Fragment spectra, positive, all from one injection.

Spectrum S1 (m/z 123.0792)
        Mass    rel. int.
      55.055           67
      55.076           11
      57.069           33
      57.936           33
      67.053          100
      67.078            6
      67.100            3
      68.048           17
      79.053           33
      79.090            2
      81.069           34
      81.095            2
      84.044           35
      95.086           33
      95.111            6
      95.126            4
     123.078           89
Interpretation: Main product ions: 81.069 C6H9+, 67.053 C5H7+. Ion formula C8H11O+; adduct and structure open. Estimated probability 0.96. Observed at 2179 s.
Candidates for C8H10O [M+H]+, with the chance of each: 11% 1-methyl-3-oxatricyclo[3.2.1.02,4]oct-2(4)-ene, CC12CCC(C1)C1=C2O1 | 11% 1,2,3,5-tetrahydropentalen-2-ol, OC1CC2=CCC=C2C1 | 9% tricyclo[3.2.1.02,4]octan-3-one, O=C1C2C3CCC(C3)C12 | 69% other

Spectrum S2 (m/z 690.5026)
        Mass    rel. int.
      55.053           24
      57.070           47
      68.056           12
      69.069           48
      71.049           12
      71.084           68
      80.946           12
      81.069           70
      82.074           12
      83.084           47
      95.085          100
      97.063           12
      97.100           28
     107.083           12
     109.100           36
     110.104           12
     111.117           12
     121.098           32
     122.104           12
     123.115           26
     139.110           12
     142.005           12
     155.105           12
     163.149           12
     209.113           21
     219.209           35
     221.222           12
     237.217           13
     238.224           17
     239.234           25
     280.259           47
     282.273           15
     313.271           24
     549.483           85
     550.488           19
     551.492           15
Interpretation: Main product ions: 549.483 C35H65O4+, 95.085 C7H11+, 81.069 C6H9+, 71.084 C5H11+. [M+H]+ of PE 32:1, C37H72NO8P (rule-based lipid annotation). Observed at 1753 s.

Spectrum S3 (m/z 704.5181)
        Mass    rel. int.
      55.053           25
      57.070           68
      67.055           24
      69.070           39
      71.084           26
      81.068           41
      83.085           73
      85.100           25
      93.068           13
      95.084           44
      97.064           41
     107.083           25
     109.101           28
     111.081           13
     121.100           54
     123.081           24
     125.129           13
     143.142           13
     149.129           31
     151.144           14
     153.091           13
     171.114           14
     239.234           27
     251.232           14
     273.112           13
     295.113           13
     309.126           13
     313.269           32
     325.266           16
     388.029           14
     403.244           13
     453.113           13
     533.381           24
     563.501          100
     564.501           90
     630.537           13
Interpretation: [M+H]+ of PE 33:1, C38H74NO8P (rule-based lipid annotation). Sum composition; the individual chains are not resolved. Observed at 2397 s.

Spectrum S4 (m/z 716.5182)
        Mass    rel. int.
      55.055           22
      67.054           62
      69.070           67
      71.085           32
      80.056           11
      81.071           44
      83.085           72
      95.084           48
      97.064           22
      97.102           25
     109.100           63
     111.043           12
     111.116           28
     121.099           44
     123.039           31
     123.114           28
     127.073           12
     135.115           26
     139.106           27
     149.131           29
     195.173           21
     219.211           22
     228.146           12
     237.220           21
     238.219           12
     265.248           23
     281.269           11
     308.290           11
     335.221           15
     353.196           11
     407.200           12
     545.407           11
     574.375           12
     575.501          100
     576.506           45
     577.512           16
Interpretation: [M+H]+ of PE 34:2, C39H74NO8P (rule-based lipid annotation). Observed at 2168 s.

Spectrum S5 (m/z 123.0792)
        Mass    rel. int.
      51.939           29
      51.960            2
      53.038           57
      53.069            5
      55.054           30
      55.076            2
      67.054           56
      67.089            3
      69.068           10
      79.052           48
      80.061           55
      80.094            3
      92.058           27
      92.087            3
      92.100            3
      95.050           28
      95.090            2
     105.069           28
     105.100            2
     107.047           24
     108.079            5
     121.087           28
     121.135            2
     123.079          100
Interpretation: Fragments: 105.069 C8H9+, 67.054 C5H7+, 55.054 C4H7+, 53.038 C4H5+. Ion formula C8H11O+; adduct and structure open. Estimated probability 0.97. Observed at 2390 s.
Candidates for C8H10O [M+H]+, with the chance of each: 4% 1,5-dimethyl-7-oxabicyclo[4.1.0]hepta-2,4-diene, CC1=CC=CC2(C)OC12 | 4% 5-methylidenehepta-3,6-dien-2-one, C=CC(=C)C=CC(C)=O | 4% 1,6-dimethyl-7-oxabicyclo[4.1.0]hepta-2,4-diene, CC12C=CC=CC1(C)O2 | 88% other

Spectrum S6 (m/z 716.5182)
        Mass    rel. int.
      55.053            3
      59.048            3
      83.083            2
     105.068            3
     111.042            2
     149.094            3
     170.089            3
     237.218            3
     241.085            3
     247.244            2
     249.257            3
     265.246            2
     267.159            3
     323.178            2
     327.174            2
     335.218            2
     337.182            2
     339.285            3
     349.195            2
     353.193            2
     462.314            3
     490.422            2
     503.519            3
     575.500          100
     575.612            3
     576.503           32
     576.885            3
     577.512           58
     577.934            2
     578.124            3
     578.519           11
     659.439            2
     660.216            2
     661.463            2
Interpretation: Main product ions: 577.512 C37H69O4+, 575.500 C37H67O4+. phosphatidylethanolamine; PE 34:2; C39H74NO8P; [M+H]+. Observed at 2131 s.

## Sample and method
Organism or sample type: Brachypodium distachyon
Acquired on: 6520 Quadrupole Time-of-Flight LC/MS
Preparation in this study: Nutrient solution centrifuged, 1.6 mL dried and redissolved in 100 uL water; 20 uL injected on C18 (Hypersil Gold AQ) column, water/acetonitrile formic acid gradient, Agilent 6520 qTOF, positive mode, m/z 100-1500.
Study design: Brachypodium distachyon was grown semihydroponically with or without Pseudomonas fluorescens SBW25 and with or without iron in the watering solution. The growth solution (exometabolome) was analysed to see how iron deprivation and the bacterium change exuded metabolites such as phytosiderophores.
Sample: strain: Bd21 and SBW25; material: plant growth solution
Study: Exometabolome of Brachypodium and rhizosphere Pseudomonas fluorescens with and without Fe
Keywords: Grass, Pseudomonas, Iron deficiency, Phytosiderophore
